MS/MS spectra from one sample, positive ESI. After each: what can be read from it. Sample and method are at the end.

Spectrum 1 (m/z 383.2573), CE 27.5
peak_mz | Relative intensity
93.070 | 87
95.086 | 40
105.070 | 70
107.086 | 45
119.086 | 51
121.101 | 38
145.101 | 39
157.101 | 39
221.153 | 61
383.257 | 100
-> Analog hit: 5-[2-(furan-3-yl)ethyl]-8-hydroxy-5,6,8a-trimethyl-3,4,4a,6,7,8-hexahydronaphthalene-1-carboxylic acid | CC1CC(O)C2(C)C(C(=O)O)=CCCC2C1(C)CCc1ccoc1 | [M+H-H2O]+ | delta +68.0626 | +C5H8. Ion formula C25H35O3+. The formula is firmer than the structure.
Peak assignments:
93.070 C7H9+
95.086 C7H11+
105.070 C8H9+
107.086 C8H11+
119.086 C9H11+
121.101 C9H13+
145.101 C11H13+
157.101 C12H13+
383.257 C25H35O3+ precursor

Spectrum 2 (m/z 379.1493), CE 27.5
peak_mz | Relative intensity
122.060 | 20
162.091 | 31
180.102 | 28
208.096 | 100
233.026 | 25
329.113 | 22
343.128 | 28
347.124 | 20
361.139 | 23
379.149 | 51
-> Composition C18H23N2O7+; not identified further. Estimated probability 1.00.
Peak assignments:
122.060 C7H8NO+
162.091 C10H12NO+
180.102 C10H14NO2+
208.096 C11H14NO3+
329.113 C17H17N2O5+ (CH6O2 lost)
343.128 C18H19N2O5+ (2 H2O lost)
347.124 C17H19N2O6+ (CH4O lost)
361.139 C18H21N2O6+ (H2O lost)
379.149 C18H23N2O7+ precursor

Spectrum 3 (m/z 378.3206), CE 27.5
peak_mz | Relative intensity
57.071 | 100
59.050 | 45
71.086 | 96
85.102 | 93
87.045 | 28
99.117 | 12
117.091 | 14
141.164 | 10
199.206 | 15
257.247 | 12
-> C20H44NO5+; most likely C20H40O5 as [M+NH4]+. No structure assigned. Estimated probability 0.98.
Peak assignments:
57.071 C4H9+
59.050 C3H7O+
71.086 C5H11+
85.102 C6H13+
87.045 C4H7O2+
99.117 C7H15+
117.091 C6H13O2+
141.164 C10H21+
199.206 C13H27O+
257.247 C16H33O2+

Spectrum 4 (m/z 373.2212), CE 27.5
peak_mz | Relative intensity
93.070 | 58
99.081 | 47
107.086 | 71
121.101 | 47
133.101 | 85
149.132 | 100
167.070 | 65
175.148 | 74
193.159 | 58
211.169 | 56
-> C19H33O7+; most likely C19H32O7 as [M+H]+. No structure assigned. Estimated probability 0.84.
Peak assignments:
93.070 C7H9+
99.081 C6H11O+
107.086 C8H11+
121.101 C9H13+
133.101 C10H13+
149.132 C11H17+
167.070 C9H11O3+
175.148 C13H19+
193.159 C13H21O+
211.169 C13H23O2+

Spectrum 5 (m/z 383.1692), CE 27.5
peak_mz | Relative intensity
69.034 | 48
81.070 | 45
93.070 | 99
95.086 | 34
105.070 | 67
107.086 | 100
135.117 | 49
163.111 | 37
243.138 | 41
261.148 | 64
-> Composition C19H27O8+; not identified further. Estimated probability 0.93.
Peak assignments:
69.034 C4H5O+
81.070 C6H9+
93.070 C7H9+
95.086 C7H11+
105.070 C8H9+
107.086 C8H11+
135.117 C10H15+
163.111 C11H15O+
243.138 C16H19O2+
261.148 C16H21O3+

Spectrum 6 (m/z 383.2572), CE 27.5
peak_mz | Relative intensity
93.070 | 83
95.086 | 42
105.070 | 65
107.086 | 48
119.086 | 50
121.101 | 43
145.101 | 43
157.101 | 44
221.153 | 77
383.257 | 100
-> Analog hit: 5-[2-(furan-3-yl)ethyl]-8-hydroxy-5,6,8a-trimethyl-3,4,4a,6,7,8-hexahydronaphthalene-1-carboxylic acid | CC1CC(O)C2(C)C(C(=O)O)=CCCC2C1(C)CCc1ccoc1 | [M+H-H2O]+ | delta +68.0626 | +C5H8. Ion formula C25H35O3+. The link is tentative.
Peak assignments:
93.070 C7H9+
95.086 C7H11+
105.070 C8H9+
107.086 C8H11+
119.086 C9H11+
121.101 C9H13+
145.101 C11H13+
157.101 C12H13+
383.257 C25H35O3+ precursor

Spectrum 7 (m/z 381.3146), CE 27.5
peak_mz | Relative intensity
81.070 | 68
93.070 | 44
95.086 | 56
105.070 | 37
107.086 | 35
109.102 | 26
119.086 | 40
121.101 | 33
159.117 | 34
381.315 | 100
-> Tentative composition C27H41O+. Estimated probability 0.76.
Peak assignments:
81.070 C6H9+
93.070 C7H9+
95.086 C7H11+
105.070 C8H9+
107.086 C8H11+
109.102 C8H13+
119.086 C9H11+
121.101 C9H13+
159.117 C12H15+
381.315 C27H41O+ precursor

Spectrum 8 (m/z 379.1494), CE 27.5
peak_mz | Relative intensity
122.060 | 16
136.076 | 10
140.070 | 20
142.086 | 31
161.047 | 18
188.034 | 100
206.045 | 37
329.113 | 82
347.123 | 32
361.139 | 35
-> C18H23N2O7+; most likely C18H22N2O7 as [M+H]+. No structure assigned. Estimated probability 0.78.
Peak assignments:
122.060 C7H8NO+
136.076 C8H10NO+
140.070 C7H10NO2+
142.086 C7H12NO2+
161.047 C9H7NO2+•
188.034 C10H6NO3+
206.045 C10H8NO4+
329.113 C17H17N2O5+ (CH6O2 lost)
347.123 C17H19N2O6+ (CH4O lost)
361.139 C18H21N2O6+ (H2O lost)

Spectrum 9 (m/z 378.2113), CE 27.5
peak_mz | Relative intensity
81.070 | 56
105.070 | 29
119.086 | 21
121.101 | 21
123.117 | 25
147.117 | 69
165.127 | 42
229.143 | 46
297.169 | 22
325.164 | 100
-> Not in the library, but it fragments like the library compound (NC(CCCCCC(=O)O)CCCCC(=O)O) offset by +132.0423 = +C5H8O4. Likely C17H31NO8, observed as [M+H]+. The link is tentative.
Peak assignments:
81.070 C6H9+
105.070 C8H9+
119.086 C9H11+
121.101 C9H13+
123.117 C9H15+
147.117 C11H15+
165.127 C11H17O+
229.143 C12H21O4+
297.169 C16H25O5+ (CH7NO3 lost)
325.164 C17H25O6+ (2 H2O + NH3 lost)

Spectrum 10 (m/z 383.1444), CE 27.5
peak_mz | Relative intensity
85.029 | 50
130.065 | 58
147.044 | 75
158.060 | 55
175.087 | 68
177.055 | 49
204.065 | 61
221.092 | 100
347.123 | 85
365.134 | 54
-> Composition C17H23N2O8+; not identified further. Estimated probability 0.91.
Peak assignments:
85.029 C4H5O2+
130.065 C9H8N+
147.044 C9H7O2+
158.060 C10H8NO+
175.087 C10H11N2O+
177.055 C10H9O3+
204.065 C11H10NO3+
221.092 C11H13N2O3+
347.123 C17H19N2O6+ (2 H2O lost)
365.134 C17H21N2O7+ (H2O lost)

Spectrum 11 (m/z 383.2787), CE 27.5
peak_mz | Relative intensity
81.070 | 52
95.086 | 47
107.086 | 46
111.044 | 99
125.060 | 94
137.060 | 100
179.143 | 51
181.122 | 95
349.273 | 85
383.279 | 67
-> C22H39O5+; most likely C22H38O5 as [M+H]+. No structure assigned. Estimated probability 0.85.
Peak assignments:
81.070 C6H9+
95.086 C7H11+
107.086 C8H11+
111.044 C6H7O2+
125.060 C7H9O2+
137.060 C8H9O2+
179.143 C12H19O+
181.122 C11H17O2+
383.279 C22H39O5+ precursor

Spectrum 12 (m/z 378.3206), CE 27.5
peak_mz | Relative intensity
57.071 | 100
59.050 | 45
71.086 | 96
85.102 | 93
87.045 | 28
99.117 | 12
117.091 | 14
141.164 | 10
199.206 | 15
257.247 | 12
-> C20H44NO5+; most likely C20H40O5 as [M+NH4]+. No structure assigned. Estimated probability 0.98.
Peak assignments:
57.071 C4H9+
59.050 C3H7O+
71.086 C5H11+
85.102 C6H13+
87.045 C4H7O2+
99.117 C7H15+
117.091 C6H13O2+
141.164 C10H21+
199.206 C13H27O+
257.247 C16H33O2+

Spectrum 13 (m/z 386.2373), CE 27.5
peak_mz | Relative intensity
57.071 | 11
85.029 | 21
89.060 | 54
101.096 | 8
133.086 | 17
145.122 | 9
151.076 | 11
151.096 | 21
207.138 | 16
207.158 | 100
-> C16H36NO9+; most likely C16H32O9 as [M+NH4]+. No structure assigned. Class: Organooxygen compounds. Estimated probability 0.95.
Peak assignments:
57.071 C4H9+
85.029 C4H5O2+
89.060 C4H9O2+
101.096 C6H13O+
133.086 C6H13O3+
145.122 C8H17O2+
151.076 C9H11O2+
151.096 C6H15O4+
207.138 C13H19O2+
207.158 C10H23O4+
Structure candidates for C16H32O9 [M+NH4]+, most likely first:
CCCCOCCOCCOCCOC1OC(CO)C(O)C(O)C1O (in silico): 0.22
none of these: 0.78

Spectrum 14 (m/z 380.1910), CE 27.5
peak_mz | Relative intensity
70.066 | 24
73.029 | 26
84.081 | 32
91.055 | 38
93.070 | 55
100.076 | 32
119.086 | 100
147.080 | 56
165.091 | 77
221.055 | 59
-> Composition C16H30NO9+; not identified further. Estimated probability 1.00.
Peak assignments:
73.029 C3H5O2+
91.055 C7H7+
93.070 C7H9+
119.086 C9H11+
147.080 C10H11O+
165.091 C10H13O2+

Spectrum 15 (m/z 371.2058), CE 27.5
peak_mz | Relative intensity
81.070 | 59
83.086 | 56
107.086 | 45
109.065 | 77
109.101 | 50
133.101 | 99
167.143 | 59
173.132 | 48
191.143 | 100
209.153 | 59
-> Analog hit: 3,5,5-Trimethyl-4-[3-(beta-D-glucopyranosyloxy)butyl]-2-cyclohexene-1-one | CC1=CC(=O)CC(C)(C)C1CCC(C)OC1OC(CO)C(O)C(O)C1O | [M+H]+ | delta -2.0157 | -H2. Ion C19H31O7+, neutral C19H30O7. The scaffold is a hypothesis.
Peak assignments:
81.070 C6H9+
83.086 C6H11+
107.086 C8H11+
109.065 C7H9O+
109.101 C8H13+
133.101 C10H13+
173.132 C13H17+
191.143 C13H19O+
209.153 C13H21O2+

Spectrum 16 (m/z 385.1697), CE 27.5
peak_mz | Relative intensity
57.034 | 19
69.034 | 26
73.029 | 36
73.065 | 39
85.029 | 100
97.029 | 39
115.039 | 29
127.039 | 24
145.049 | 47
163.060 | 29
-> C15H29O11+; most likely C15H28O11 as [M+H]+. No structure assigned. Estimated probability 0.98.
Peak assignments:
57.034 C3H5O+
69.034 C4H5O+
73.029 C3H5O2+
73.065 C4H9O+
85.029 C4H5O2+
97.029 C5H5O2+
115.039 C5H7O3+
127.039 C6H7O3+
145.049 C6H9O4+
163.060 C6H11O5+

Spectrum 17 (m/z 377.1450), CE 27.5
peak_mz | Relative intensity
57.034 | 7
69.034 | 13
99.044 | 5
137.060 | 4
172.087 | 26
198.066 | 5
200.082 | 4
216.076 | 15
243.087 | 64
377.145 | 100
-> [M+H]+, C17H20N4O6, Cc1cc2nc3c(=O)[nH]c(=O)nc-3n(CC(O)C(O)C(O)CO)c2cc1C, Riboflavin [level 2] No standard was run, so an isomer is possible. Belongs to Organoheterocyclic compounds / Pteridines and derivatives.
Peak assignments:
57.034 C3H5O+
69.034 C4H5O+
99.044 C5H7O2+
172.087 C10H10N3+
198.066 C11H8N3O+
200.082 C11H10N3O+
216.076 C11H10N3O2+
377.145 C17H21N4O6+ precursor

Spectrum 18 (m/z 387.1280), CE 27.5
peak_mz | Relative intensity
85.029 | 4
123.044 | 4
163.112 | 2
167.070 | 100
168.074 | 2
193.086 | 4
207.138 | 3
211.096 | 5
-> Composition C17H23O10+; not identified further. Estimated probability 0.98.
Peak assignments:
85.029 C4H5O2+
167.070 C9H11O3+
193.086 C11H13O3+
211.096 C11H15O4+

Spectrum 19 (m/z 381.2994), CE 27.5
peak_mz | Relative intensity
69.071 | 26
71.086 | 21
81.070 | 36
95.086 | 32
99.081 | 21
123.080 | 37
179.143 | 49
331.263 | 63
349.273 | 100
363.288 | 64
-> Composition C23H41O4+; not identified further. Estimated probability 0.99.
Peak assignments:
69.071 C5H9+
71.086 C5H11+
81.070 C6H9+
95.086 C7H11+
99.081 C6H11O+
123.080 C8H11O+
179.143 C12H19O+
331.263 C22H35O2+ (CH6O2 lost)
349.273 C22H37O3+ (CH4O lost)
363.288 C23H39O3+ (H2O lost)

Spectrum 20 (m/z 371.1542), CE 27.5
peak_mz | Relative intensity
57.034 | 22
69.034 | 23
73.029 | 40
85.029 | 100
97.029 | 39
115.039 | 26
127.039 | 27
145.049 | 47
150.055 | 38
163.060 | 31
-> C14H27O11+; most likely C14H26O11 as [M+H]+. No structure assigned. Estimated probability 0.99.
Peak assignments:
57.034 C3H5O+
69.034 C4H5O+
73.029 C3H5O2+
85.029 C4H5O2+
97.029 C5H5O2+
115.039 C5H7O3+
127.039 C6H7O3+
145.049 C6H9O4+
163.060 C6H11O5+

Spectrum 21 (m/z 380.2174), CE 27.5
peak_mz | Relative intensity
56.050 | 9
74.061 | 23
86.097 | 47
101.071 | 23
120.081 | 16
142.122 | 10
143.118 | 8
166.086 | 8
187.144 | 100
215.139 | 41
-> C19H30N3O5+; most likely C19H29N3O5 as [M+H]+. No structure assigned. Class: Polypeptides. Estimated probability 0.97.
Peak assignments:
56.050 C3H6N+
74.061 C3H8NO+
86.097 C5H12N+
101.071 C4H9N2O+
120.081 C8H10N+
142.122 C8H16NO+
143.118 C7H15N2O+
166.086 C9H12NO2+
187.144 C9H19N2O2+
215.139 C10H19N2O3+
Structure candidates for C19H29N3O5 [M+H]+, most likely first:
Thr-Ile-Phe, CCC(C)C(NC(=O)C(N)C(C)O)C(=O)NC(Cc1ccccc1)C(=O)O: 0.44
Thr-Leu-Phe, CC(C)CC(NC(=O)C(N)C(C)O)C(=O)NC(Cc1ccccc1)C(=O)O: 0.07
none of these: 0.49

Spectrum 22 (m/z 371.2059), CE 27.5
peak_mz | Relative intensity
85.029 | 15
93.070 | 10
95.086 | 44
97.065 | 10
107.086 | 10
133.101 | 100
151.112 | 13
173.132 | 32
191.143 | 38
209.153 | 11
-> C19H31O7+; most likely C19H30O7 as [M+H]+. No structure assigned. Class: Prenol lipids. Estimated probability 0.84.
Peak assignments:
85.029 C4H5O2+
93.070 C7H9+
95.086 C7H11+
97.065 C6H9O+
107.086 C8H11+
133.101 C10H13+
151.112 C10H15O+
173.132 C13H17+
191.143 C13H19O+
209.153 C13H21O2+

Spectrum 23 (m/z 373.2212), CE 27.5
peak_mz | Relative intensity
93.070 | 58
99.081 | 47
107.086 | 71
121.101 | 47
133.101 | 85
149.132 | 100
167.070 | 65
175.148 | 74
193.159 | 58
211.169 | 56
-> C19H33O7+; most likely C19H32O7 as [M+H]+. No structure assigned. Estimated probability 0.84.
Peak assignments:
93.070 C7H9+
99.081 C6H11O+
107.086 C8H11+
121.101 C9H13+
133.101 C10H13+
149.132 C11H17+
167.070 C9H11O3+
175.148 C13H19+
193.159 C13H21O+
211.169 C13H23O2+

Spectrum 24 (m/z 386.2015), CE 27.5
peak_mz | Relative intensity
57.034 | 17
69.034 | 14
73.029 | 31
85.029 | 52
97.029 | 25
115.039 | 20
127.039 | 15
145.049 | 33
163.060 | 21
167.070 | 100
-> C15H32NO10+; most likely C15H28O10 as [M+NH4]+. No structure assigned. Estimated probability 1.00.
Peak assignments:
57.034 C3H5O+
69.034 C4H5O+
73.029 C3H5O2+
85.029 C4H5O2+
97.029 C5H5O2+
115.039 C5H7O3+
127.039 C6H7O3+
145.049 C6H9O4+
163.060 C6H11O5+
167.070 C9H11O3+

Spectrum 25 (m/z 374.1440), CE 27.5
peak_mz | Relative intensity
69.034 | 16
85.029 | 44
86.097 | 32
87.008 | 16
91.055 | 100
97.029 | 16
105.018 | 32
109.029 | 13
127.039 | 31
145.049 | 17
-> Composition C16H24NO9+; not identified further. Class: Organooxygen compounds. Estimated probability 1.00.
Peak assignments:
69.034 C4H5O+
85.029 C4H5O2+
87.008 C3H3O3+
91.055 C7H7+
97.029 C5H5O2+
105.018 C3H5O4+
109.029 C6H5O2+
127.039 C6H7O3+
145.049 C6H9O4+

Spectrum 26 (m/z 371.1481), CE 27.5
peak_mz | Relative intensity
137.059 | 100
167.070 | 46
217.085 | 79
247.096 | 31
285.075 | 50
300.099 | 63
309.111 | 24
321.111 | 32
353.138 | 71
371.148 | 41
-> Composition C21H23O6+; not identified further. Estimated probability 0.99.
Peak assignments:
137.059 C8H9O2+
167.070 C9H11O3+
217.085 C13H13O3+
247.096 C14H15O4+
285.075 C16H13O5+ (C5H10O lost)
300.099 C17H16O5+•
321.111 C20H17O4+ (CH6O2 lost)
353.138 C21H21O5+ (H2O lost)
371.148 C21H23O6+ precursor

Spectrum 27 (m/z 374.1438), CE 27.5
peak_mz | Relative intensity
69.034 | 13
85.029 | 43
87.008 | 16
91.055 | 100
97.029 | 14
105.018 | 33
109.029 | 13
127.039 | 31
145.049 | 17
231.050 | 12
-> Composition C16H24NO9+; not identified further. Class: Organooxygen compounds. Estimated probability 1.00.
Peak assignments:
69.034 C4H5O+
85.029 C4H5O2+
87.008 C3H3O3+
91.055 C7H7+
97.029 C5H5O2+
105.018 C3H5O4+
109.029 C6H5O2+
127.039 C6H7O3+
145.049 C6H9O4+
231.050 C9H11O7+

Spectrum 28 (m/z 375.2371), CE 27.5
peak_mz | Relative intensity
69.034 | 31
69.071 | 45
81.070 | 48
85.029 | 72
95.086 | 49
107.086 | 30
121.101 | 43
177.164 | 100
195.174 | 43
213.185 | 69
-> Composition C19H35O7+; not identified further. Estimated probability 1.00.
Peak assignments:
69.034 C4H5O+
69.071 C5H9+
81.070 C6H9+
85.029 C4H5O2+
95.086 C7H11+
107.086 C8H11+
121.101 C9H13+
177.164 C13H21+
195.174 C13H23O+
213.185 C13H25O2+

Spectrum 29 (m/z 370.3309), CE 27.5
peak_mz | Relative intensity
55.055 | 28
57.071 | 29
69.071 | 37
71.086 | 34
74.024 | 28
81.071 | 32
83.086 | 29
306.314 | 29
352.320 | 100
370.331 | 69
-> C22H44NO3+; most likely C22H43NO3 as [M+H]+. No structure assigned. Estimated probability 0.84.
Peak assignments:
55.055 C4H7+
57.071 C4H9+
69.071 C5H9+
71.086 C5H11+
74.024 C2H4NO2+
81.071 C6H9+
83.086 C6H11+
352.320 C22H42NO2+ (H2O lost)
370.331 C22H44NO3+ precursor

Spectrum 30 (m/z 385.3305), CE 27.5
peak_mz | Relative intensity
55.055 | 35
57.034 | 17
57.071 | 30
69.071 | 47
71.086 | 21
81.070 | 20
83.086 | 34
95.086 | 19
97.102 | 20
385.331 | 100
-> C23H45O4+; most likely C23H44O4 as [M+H]+. No structure assigned. Estimated probability 0.95.
Peak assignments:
55.055 C4H7+
57.034 C3H5O+
57.071 C4H9+
69.071 C5H9+
71.086 C5H11+
81.070 C6H9+
83.086 C6H11+
95.086 C7H11+
97.102 C7H13+
385.331 C23H45O4+ precursor

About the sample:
Study organism: Pithecellobium dulce
Instrument: Q Exactive
Title: Reference metabolome of Pithecellobium dulce, several tissues, redundant spectra removed
